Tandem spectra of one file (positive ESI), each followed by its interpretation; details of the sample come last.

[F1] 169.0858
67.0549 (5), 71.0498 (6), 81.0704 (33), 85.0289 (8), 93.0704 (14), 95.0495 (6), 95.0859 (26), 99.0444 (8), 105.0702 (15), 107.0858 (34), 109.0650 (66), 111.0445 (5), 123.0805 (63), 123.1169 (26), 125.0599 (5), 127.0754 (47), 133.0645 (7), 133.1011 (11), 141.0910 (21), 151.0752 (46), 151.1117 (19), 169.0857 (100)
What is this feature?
Composition C9H13O3+; not identified further. (p = 1.00). Observed at 4.8 min.
Structure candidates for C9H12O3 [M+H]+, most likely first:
- 3-methyl-2-(3-oxobutyl)-2H-furan-5-one, CC(=O)CCC1OC(=O)C=C1C 0.18
- Epoxyoxophorone, CC1(C)CC(=O)C2OC2(C)C1=O 0.04
- 2-(3-oxobutyl)cyclopentane-1,3-dione, CC(=O)CCC1C(=O)CCC1=O 0.03
- CC(=O)CCC1=C(C)COC1=O (in silico) 0.03
- other 0.72
Peaks:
- 67.0549 C5H7+
- 71.0498 C4H7O+ (C5H6O2 lost)
- 81.0704 C6H9+ (C3H4O3 lost)
- 85.0289 C4H5O2+ (C5H8O lost)
- 93.0704 C7H9+ (C2H4O3 lost)
- 95.0495 C6H7O+ (C3H6O2 lost)
- 95.0859 C7H11+ (C2H2O3 lost)
- 99.0444 C5H7O2+ (C4H6O lost)
- 105.0702 C8H9+ (CH2O2 + H2O lost)
- 107.0858 C8H11+ (CH2O3 lost)
- 109.0650 C7H9O+ (C2H4O2 lost)
- 111.0445 C6H7O2+ (C3H6O lost)
- 123.0805 C8H11O+ (CH2O2 lost)
- 125.0599 C7H9O2+ (C2H4O lost)
- 127.0754 C7H11O2+ (C2H2O lost)
- 133.0645 C9H9O+ (2 H2O lost)
- 141.0910 C8H13O2+ (CO lost)
- 151.0752 C9H11O2+ (H2O lost)
- 169.0857 C9H13O3+ precursor

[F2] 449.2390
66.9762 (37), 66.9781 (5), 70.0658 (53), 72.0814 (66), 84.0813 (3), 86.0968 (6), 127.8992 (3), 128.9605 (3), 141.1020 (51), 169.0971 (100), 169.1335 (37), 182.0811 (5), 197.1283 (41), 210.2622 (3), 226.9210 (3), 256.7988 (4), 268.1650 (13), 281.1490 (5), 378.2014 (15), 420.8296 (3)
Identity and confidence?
Likely formula C22H32N4O6 ([M+H]+, ion C22H33N4O6+). Class: Polypeptides. (p = 0.99). Observed at 5.0 min.
Structure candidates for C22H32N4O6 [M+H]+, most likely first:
- CC(N)C(=O)N1CCCC1C(=O)NC(C(=O)NC(Cc1ccc(O)cc1)C(=O)O)C(C)C (in silico) 0.21
- other 0.79
Peaks:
- 70.0658 C4H8N+
- 72.0814 C4H10N+
- 86.0968 C5H12N+
- 141.1020 C7H13N2O+
- 169.0971 C8H13N2O2+
- 169.1335 C9H17N2O+
- 182.0811 C9H12NO3+
- 197.1283 C10H17N2O2+

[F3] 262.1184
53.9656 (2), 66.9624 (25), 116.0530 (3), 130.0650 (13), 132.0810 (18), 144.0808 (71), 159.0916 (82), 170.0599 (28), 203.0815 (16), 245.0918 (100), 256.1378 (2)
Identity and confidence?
Likely formula C13H15N3O3 ([M+H]+, ion C13H16N3O3+). Class: Carboxylic acids and derivatives. (p = 0.99). Observed at 5.0 min.
Structure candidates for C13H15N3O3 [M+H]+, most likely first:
- Trp-gly, NC(Cc1c[nH]c2ccccc12)C(=O)NCC(=O)O 0.30
- other 0.70
Peaks:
- 130.0650 C9H8N+
- 132.0810 C9H10N+
- 144.0808 C10H10N+
- 159.0916 C10H11N2+
- 170.0599 C11H8NO+ (C2H8N2O2 lost)
- 203.0815 C11H11N2O2+ (C2H5NO lost)
- 245.0918 C13H13N2O3+ (NH3 lost)

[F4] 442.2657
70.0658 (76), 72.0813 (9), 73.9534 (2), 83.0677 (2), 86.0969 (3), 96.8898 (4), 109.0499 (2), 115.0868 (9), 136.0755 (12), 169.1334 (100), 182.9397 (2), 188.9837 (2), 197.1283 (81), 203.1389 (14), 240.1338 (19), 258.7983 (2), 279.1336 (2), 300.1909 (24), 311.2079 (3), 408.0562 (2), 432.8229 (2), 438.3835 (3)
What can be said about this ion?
Likely formula C20H35N5O6 ([M+H]+, ion C20H36N5O6+). Class: Polypeptides. (p = 0.97). Observed at 5.0 min.
Peaks:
- 70.0658 C4H8N+
- 72.0813 C4H10N+
- 115.0868 C5H11N2O+
- 136.0755 C8H10NO+
- 169.1334 C9H17N2O+
- 197.1283 C10H17N2O2+
- 203.1389 C9H19N2O3+
- 240.1338 C11H18N3O3+

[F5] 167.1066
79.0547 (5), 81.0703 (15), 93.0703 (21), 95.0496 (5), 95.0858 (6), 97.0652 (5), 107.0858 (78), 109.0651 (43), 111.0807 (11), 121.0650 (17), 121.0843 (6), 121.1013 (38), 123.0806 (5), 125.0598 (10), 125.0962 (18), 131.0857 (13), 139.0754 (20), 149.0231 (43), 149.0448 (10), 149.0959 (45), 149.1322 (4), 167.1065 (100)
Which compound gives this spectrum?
Composition C10H15O2+; not identified further. (p = 1.00). Observed at 5.0 min.
Peaks:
- 79.0547 C6H7+ (C4H8O2 lost)
- 81.0703 C6H9+ (C4H6O2 lost)
- 93.0703 C7H9+ (C3H6O2 lost)
- 95.0496 C6H7O+ (C4H8O lost)
- 95.0858 C7H11+ (C3H4O2 lost)
- 97.0652 C6H9O+ (C4H6O lost)
- 107.0858 C8H11+ (C2H4O2 lost)
- 109.0651 C7H9O+ (C3H6O lost)
- 111.0807 C7H11O+ (C3H4O lost)
- 121.0650 C8H9O+ (C2H6O lost)
- 121.1013 C9H13+ (CH2O2 lost)
- 123.0806 C8H11O+ (C2H4O lost)
- 125.0598 C7H9O2+ (C3H6 lost)
- 125.0962 C8H13O+ (C2H2O lost)
- 131.0857 C10H11+ (2 H2O lost)
- 139.0754 C8H11O2+ (C2H4 lost)
- 149.0959 C10H13O+ (H2O lost)
- 167.1065 C10H15O2+ precursor

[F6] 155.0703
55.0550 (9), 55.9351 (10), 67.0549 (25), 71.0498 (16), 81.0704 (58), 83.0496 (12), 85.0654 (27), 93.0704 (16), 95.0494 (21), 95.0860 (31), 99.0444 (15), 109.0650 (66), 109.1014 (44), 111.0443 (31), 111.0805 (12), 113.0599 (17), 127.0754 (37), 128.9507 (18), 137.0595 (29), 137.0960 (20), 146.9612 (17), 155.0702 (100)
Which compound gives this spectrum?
Composition C8H11O3+; not identified further. (p = 0.99). Observed at 5.1 min.
Peaks:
- 55.0550 C4H7+
- 67.0549 C5H7+ (C3H4O3 lost)
- 71.0498 C4H7O+ (C4H4O2 lost)
- 81.0704 C6H9+ (C2H2O3 lost)
- 83.0496 C5H7O+ (C3H4O2 lost)
- 85.0654 C5H9O+ (C3H2O2 lost)
- 93.0704 C7H9+ (CH2O3 lost)
- 95.0494 C6H7O+ (C2H4O2 lost)
- 99.0444 C5H7O2+ (C3H4O lost)
- 109.0650 C7H9O+ (CH2O2 lost)
- 111.0443 C6H7O2+ (C2H4O lost)
- 111.0805 C7H11O+ (CO2 lost)
- 113.0599 C6H9O2+ (C2H2O lost)
- 127.0754 C7H11O2+ (CO lost)
- 137.0595 C8H9O2+ (H2O lost)
- 155.0702 C8H11O3+ precursor

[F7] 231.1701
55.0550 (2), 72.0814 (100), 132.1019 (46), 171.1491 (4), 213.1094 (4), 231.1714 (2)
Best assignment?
Likely formula C11H22N2O3 ([M+H]+, ion C11H23N2O3+). Class: Carboxylic acids and derivatives. (p = 0.97). Observed at 5.1 min.
Structure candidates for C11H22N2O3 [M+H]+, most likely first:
- Valylleucine, CC(C)CC(NC(=O)C(N)C(C)C)C(=O)O 0.08
- ValylIsoleucine, CCC(C)C(NC(=O)C(N)C(C)C)C(=O)O 0.05
- other 0.87
Peaks:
- 72.0814 C4H10N+
- 132.1019 C6H14NO2+ (C5H9NO lost)
- 171.1491 C9H19N2O+ (C2H4O2 lost)
- 231.1714 C11H23N2O3+ precursor

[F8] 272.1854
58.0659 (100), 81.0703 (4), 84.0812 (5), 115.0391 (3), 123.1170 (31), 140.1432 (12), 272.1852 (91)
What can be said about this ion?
Likely formula C14H25NO4 ([M+H]+, ion C14H26NO4+). (p = 0.98). Observed at 5.1 min.
Structure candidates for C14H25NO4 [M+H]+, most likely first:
- COC(=O)CCC(=O)OC1CC(C)(C)NC(C)(C)C1 0.25
- CC1(C)CC(OC(=O)CCCC(=O)O)CC(C)(C)N1 0.23
- CC(CC(=O)OC1CC(C)(C)NC(C)(C)C1)C(=O)O 0.04
- other 0.48
Peaks:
- 58.0659 C3H8N+
- 81.0703 C6H9+
- 84.0812 C5H10N+
- 123.1170 C9H15+
- 140.1432 C9H18N+
- 272.1852 C14H26NO4+ precursor

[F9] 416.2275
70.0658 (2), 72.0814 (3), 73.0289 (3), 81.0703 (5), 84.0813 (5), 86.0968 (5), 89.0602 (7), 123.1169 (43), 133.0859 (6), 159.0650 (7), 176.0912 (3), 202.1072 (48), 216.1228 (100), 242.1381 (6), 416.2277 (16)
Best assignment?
Likely formula C20H33NO8 ([M+H]+, ion C20H34NO8+). (p = 0.94). Observed at 5.2 min.
Peaks:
- 81.0703 C6H9+
- 84.0813 C5H10N+
- 86.0968 C5H12N+
- 89.0602 C4H9O2+
- 123.1169 C9H15+
- 133.0859 C6H13O3+
- 159.0650 C7H11O4+
- 202.1072 C9H16NO4+
- 216.1228 C10H18NO4+
- 416.2277 C20H34NO8+ precursor

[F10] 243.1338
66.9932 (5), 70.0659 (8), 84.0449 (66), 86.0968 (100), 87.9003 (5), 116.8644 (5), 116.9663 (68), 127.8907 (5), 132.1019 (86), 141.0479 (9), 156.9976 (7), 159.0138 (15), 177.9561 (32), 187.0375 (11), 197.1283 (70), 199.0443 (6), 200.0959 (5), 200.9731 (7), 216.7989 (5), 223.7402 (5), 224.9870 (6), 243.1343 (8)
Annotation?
Likely formula C11H18N2O4 ([M+H]+, ion C11H19N2O4+). (p = 0.98). Observed at 5.2 min.
Structure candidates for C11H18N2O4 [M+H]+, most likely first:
- Pyroglutamylleucine, CC(C)CC(NC(=O)C1CCC(=O)N1)C(=O)O 0.29
- PyroglutamylIsoleucine, CCC(C)C(NC(=O)C1CCC(=O)N1)C(=O)O 0.07
- CC=C(NC=O)C(=O)NC(CC(C)C)C(=O)O (in silico) 0.03
- other 0.61
Peaks:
- 70.0659 C4H8N+
- 84.0449 C4H6NO+
- 86.0968 C5H12N+
- 132.1019 C6H14NO2+
- 197.1283 C10H17N2O2+ (CH2O2 lost)
- 243.1343 C11H19N2O4+ precursor

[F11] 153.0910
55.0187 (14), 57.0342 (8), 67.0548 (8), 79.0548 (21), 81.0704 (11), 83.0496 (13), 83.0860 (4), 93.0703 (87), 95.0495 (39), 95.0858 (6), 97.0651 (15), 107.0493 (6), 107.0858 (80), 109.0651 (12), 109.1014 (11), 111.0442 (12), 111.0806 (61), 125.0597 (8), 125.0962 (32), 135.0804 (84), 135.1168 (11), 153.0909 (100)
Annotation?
Composition C9H13O2+; not identified further. (p = 1.00). Observed at 5.4 min.
Peaks:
- 55.0187 C3H3O+ (C6H10O lost)
- 57.0342 C3H5O+ (C6H8O lost)
- 67.0548 C5H7+ (C4H6O2 lost)
- 79.0548 C6H7+ (C3H6O2 lost)
- 81.0704 C6H9+ (C3H4O2 lost)
- 83.0496 C5H7O+ (C4H6O lost)
- 83.0860 C6H11+ (C3H2O2 lost)
- 93.0703 C7H9+ (C2H4O2 lost)
- 95.0495 C6H7O+ (C3H6O lost)
- 95.0858 C7H11+ (C2H2O2 lost)
- 97.0651 C6H9O+ (C3H4O lost)
- 107.0493 C7H7O+ (C2H6O lost)
- 107.0858 C8H11+ (CH2O2 lost)
- 109.0651 C7H9O+ (C2H4O lost)
- 109.1014 C8H13+ (CO2 lost)
- 111.0442 C6H7O2+ (C3H6 lost)
- 111.0806 C7H11O+ (C2H2O lost)
- 125.0597 C7H9O2+ (C2H4 lost)
- 125.0962 C8H13O+ (CO lost)
- 135.0804 C9H11O+ (H2O lost)
- 153.0909 C9H13O2+ precursor

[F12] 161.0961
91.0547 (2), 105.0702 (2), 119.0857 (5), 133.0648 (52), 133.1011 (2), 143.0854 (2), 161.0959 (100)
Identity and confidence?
Composition C11H13O+; not identified further. (p = 1.00). Observed at 5.4 min.
Peaks:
- 105.0702 C8H9+ (C3H4O lost)
- 119.0857 C9H11+ (C2H2O lost)
- 133.0648 C9H9O+ (C2H4 lost)
- 133.1011 C10H13+ (CO lost)
- 161.0959 C11H13O+ precursor

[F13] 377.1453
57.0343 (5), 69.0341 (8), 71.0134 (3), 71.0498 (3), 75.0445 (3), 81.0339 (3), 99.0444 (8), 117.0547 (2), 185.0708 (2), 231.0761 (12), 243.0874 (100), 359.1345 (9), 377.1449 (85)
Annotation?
C17H20N4O6, seen as [M+H]+. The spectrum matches Riboflavin, C(O)(CO)C(O)C(O)Cn1c2nc(=O)[nH]c(=O)c-2nc2cc(C)c(C)cc21 (MSI level 2). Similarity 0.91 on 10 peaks. Observed at 5.5 min.
Peaks:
- 57.0343 C3H5O+
- 69.0341 C4H5O+
- 71.0134 C3H3O2+
- 71.0498 C4H7O+
- 75.0445 C3H7O2+
- 81.0339 C5H5O+
- 99.0444 C5H7O2+
- 117.0547 C5H9O3+
- 377.1449 C17H21N4O6+ precursor

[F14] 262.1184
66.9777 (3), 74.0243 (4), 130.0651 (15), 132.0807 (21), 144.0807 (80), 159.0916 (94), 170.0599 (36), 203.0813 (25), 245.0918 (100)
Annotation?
Level 2: Trp-gly | C13H15N3O3 | [M+H]+ | NC(Cc1c[nH]c2ccccc12)C(=O)NCC(=O)O. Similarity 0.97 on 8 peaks. Observed at 5.5 min.
Peaks:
- 74.0243 C2H4NO2+
- 130.0651 C9H8N+ indolylmethyl (quinolinium)
- 132.0807 C9H10N+ (piece *Cc1c[nH]c2ccccc12)
- 144.0807 C10H10N+
- 159.0916 C10H11N2+ tryptophan immonium
- 170.0599 C11H8NO+ (C2H8N2O2 lost)
- 203.0813 C11H11N2O2+ (C2H5NO lost)
- 245.0918 C13H13N2O3+ (NH3 lost)

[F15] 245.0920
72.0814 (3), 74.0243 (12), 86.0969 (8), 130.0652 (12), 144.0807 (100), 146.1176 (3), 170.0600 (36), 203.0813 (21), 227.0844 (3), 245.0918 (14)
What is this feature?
Composition C13H13N2O3+; not identified further. (p = 0.98). Observed at 5.5 min.
Peaks:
- 74.0243 C2H4NO2+
- 130.0652 C9H8N+
- 144.0807 C10H10N+
- 170.0600 C11H8NO+ (C2H5NO2 lost)
- 203.0813 C11H11N2O2+ (C2H2O lost)
- 245.0918 C13H13N2O3+ precursor

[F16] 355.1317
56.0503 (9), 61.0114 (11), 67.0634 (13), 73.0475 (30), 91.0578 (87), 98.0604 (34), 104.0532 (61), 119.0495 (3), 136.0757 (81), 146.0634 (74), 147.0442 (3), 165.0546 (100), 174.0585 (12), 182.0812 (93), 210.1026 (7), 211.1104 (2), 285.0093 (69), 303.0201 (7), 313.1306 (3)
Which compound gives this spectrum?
Likely formula C16H22N2O5S ([M+H]+, ion C16H23N2O5S+). Class: Carboxylic acids and derivatives. (p = 1.00). Observed at 5.5 min.
Structure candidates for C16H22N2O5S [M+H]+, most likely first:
- N-acetyl-methionyl-tyrosine, CSCCC(NC(C)=O)C(=O)NC(Cc1ccc(O)cc1)C(=O)O 0.55
- other 0.45
Peaks:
- 56.0503 C3H6N+
- 61.0114 C2H5S+
- 91.0578 C4H11S+
- 98.0604 C5H8NO+
- 104.0532 C4H10NS+
- 136.0757 C8H10NO+
- 146.0634 C6H12NOS+
- 165.0546 C9H9O3+
- 174.0585 C7H12NO2S+
- 182.0812 C9H12NO3+

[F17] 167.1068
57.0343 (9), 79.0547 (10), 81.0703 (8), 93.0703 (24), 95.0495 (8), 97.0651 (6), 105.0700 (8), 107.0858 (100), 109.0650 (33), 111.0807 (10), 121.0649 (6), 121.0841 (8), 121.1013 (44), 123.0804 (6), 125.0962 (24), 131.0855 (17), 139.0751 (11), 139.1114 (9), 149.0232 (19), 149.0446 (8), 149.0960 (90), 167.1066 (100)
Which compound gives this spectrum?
Composition C10H15O2+; not identified further. (p = 1.00). Observed at 5.6 min.
Peaks:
- 57.0343 C3H5O+
- 79.0547 C6H7+ (C4H8O2 lost)
- 81.0703 C6H9+ (C4H6O2 lost)
- 93.0703 C7H9+ (C3H6O2 lost)
- 95.0495 C6H7O+ (C4H8O lost)
- 97.0651 C6H9O+ (C4H6O lost)
- 105.0700 C8H9+ (C2H6O2 lost)
- 107.0858 C8H11+ (C2H4O2 lost)
- 109.0650 C7H9O+ (C3H6O lost)
- 111.0807 C7H11O+ (C3H4O lost)
- 121.0649 C8H9O+ (C2H6O lost)
- 121.1013 C9H13+ (CH2O2 lost)
- 123.0804 C8H11O+ (C2H4O lost)
- 125.0962 C8H13O+ (C2H2O lost)
- 131.0855 C10H11+ (2 H2O lost)
- 139.0751 C8H11O2+ (C2H4 lost)
- 139.1114 C9H15O+ (CO lost)
- 149.0960 C10H13O+ (H2O lost)
- 167.1066 C10H15O2+ precursor

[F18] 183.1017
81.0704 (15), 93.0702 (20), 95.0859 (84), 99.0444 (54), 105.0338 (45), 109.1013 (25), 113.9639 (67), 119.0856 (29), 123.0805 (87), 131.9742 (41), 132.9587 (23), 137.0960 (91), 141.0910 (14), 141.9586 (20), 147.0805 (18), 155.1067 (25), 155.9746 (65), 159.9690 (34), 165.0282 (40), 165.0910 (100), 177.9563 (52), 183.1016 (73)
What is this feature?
Likely formula C10H14O3 ([M+H]+, ion C10H15O3+). (p = 0.74). Observed at 5.6 min.
Peaks:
- 81.0704 C6H9+
- 93.0702 C7H9+ (C3H6O3 lost)
- 95.0859 C7H11+ (C3H4O3 lost)
- 99.0444 C5H7O2+ (C5H8O lost)
- 105.0338 C7H5O+ (C3H10O2 lost)
- 109.1013 C8H13+ (C2H2O3 lost)
- 119.0856 C9H11+ (CH2O2 + H2O lost)
- 123.0805 C8H11O+ (C2H4O2 lost)
- 137.0960 C9H13O+ (CH2O2 lost)
- 141.0910 C8H13O2+ (C2H2O lost)
- 147.0805 C10H11O+ (2 H2O lost)
- 155.1067 C9H15O2+ (CO lost)
- 165.0910 C10H13O2+ (H2O lost)
- 183.1016 C10H15O3+ precursor

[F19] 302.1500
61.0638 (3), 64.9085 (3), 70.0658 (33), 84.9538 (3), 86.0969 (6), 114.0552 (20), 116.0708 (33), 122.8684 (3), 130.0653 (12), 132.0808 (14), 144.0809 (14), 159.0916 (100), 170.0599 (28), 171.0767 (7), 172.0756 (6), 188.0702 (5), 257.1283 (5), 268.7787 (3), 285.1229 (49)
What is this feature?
trp-pro, NC(Cc1c[nH]c2ccccc12)C(=O)N1CCCC1C(=O)O or a close isomer (C16H19N3O3, [M+H]+). Class: Carboxylic acids and derivatives. (p = 0.94). Observed at 5.6 min.
Structure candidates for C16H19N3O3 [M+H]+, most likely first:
- trp-pro, NC(Cc1c[nH]c2ccccc12)C(=O)N1CCCC1C(=O)O 0.94
- other 0.06
Peaks:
- 70.0658 C4H8N+
- 86.0969 C5H12N+
- 114.0552 C5H8NO2+
- 116.0708 C5H10NO2+
- 130.0653 C9H8N+
- 132.0808 C9H10N+
- 144.0809 C10H10N+
- 159.0916 C10H11N2+
- 170.0599 C11H8NO+
- 171.0767 C7H11N2O3+
- 172.0756 C11H10NO+
- 188.0702 C11H10NO2+
- 257.1283 C15H17N2O2+ (CH3NO lost)

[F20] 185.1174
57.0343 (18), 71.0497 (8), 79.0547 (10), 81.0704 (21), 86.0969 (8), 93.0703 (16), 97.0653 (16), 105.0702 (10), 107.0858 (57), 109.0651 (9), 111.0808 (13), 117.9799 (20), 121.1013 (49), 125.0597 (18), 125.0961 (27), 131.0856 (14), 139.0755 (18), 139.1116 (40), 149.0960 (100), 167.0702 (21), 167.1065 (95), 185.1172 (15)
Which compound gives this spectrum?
Likely formula C10H16O3 ([M+H]+, ion C10H17O3+). (p = 0.83). Observed at 5.7 min.
Peaks:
- 57.0343 C3H5O+
- 71.0497 C4H7O+
- 79.0547 C6H7+
- 81.0704 C6H9+
- 93.0703 C7H9+ (C3H8O3 lost)
- 97.0653 C6H9O+ (C4H8O2 lost)
- 105.0702 C8H9+ (C2H8O3 lost)
- 107.0858 C8H11+ (C2H6O3 lost)
- 109.0651 C7H9O+ (C3H8O2 lost)
- 111.0808 C7H11O+ (C3H6O2 lost)
- 121.1013 C9H13+ (CH2O2 + H2O lost)
- 125.0597 C7H9O2+ (C3H8O lost)
- 125.0961 C8H13O+ (C2H4O2 lost)
- 131.0856 C10H11+ (3 H2O lost)
- 139.0755 C8H11O2+ (C2H6O lost)
- 139.1116 C9H15O+ (CH2O2 lost)
- 149.0960 C10H13O+ (2 H2O lost)
- 167.1065 C10H15O2+ (H2O lost)
- 185.1172 C10H17O3+ precursor

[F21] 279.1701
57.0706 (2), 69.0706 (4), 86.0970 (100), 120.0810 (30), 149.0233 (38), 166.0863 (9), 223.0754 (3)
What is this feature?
Likely formula C15H22N2O3 ([M+H]+, ion C15H23N2O3+). Class: Carboxylic acids and derivatives. (p = 1.00). Observed at 5.7 min.
Structure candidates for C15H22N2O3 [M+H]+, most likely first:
- H-Ile-Phe, CCC(C)C(N)C(=O)NC(Cc1ccccc1)C(=O)O 0.17
- H-Leu-Phe-OH, CC(C)CC(N)C(=O)NC(Cc1ccccc1)C(=O)O 0.06
- other 0.77
Peaks:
- 86.0970 C5H12N+
- 120.0810 C8H10N+
- 149.0233 C8H5O3+
- 166.0863 C9H12NO2+

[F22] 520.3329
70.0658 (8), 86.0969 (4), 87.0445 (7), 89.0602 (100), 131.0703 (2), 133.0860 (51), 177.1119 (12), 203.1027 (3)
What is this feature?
Composition C22H50NO12+; not identified further. Class: Organooxygen compounds. (p = 0.98). Observed at 5.7 min.
Peaks:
- 87.0445 C4H7O2+
- 89.0602 C4H9O2+
- 133.0860 C6H13O3+
- 177.1119 C8H17O4+

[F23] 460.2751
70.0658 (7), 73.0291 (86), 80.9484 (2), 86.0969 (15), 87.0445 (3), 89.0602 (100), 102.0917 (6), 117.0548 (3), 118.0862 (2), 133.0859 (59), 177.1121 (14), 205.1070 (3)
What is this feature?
Likely formula C19H38O11 ([M+NH4]+, ion C19H42NO11+). Class: Carboxylic acids and derivatives. (p = 0.95). Observed at 5.8 min.
Structure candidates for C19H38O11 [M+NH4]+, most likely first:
- O=COCCOCCOCCOCCOCCOCCOCCOCCOCCO (in silico) 0.21
- other 0.79
Peaks:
- 73.0291 C3H5O2+
- 89.0602 C4H9O2+
- 133.0859 C6H13O3+
- 177.1121 C8H17O4+

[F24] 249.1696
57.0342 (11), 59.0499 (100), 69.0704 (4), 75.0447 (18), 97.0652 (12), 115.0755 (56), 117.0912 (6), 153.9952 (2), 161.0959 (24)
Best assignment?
Likely formula C12H24O5 ([M+H]+, ion C12H25O5+). (p = 0.98). Observed at 5.8 min.
Peaks:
- 57.0342 C3H5O+
- 59.0499 C3H7O+
- 75.0447 C3H7O2+
- 97.0652 C6H9O+
- 115.0755 C6H11O2+
- 117.0912 C6H13O2+
- 161.0959 C11H13O+ (CH12O4 lost)

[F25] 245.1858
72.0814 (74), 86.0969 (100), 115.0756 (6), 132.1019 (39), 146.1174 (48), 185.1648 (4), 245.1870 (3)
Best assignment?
Likely formula C12H24N2O3 ([M+H]+, ion C12H25N2O3+). Class: Carboxylic acids and derivatives. (p = 0.99). Observed at 5.9 min.
Peaks:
- 72.0814 C4H10N+
- 86.0969 C5H12N+
- 115.0756 C6H11O2+
- 132.1019 C6H14NO2+
- 146.1174 C7H16NO2+ (C5H9NO lost)
- 185.1648 C10H21N2O+ (C2H4O2 lost)
- 245.1870 C12H25N2O3+ precursor

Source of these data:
Organism listed for the study: Bathymodiolus antarcticus|1684310
Mass spectrometer: Q Exactive
Preparation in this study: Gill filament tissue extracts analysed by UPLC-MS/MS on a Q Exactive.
Sample metadata: material: gill filament
Study: MetaboLights MTBLS746 - GNPS Spatial metabolomics of in situ, host-microbe interactions (UPLC-MS/MS assay)
Keywords: GNPS Metabolomics MetaboLights
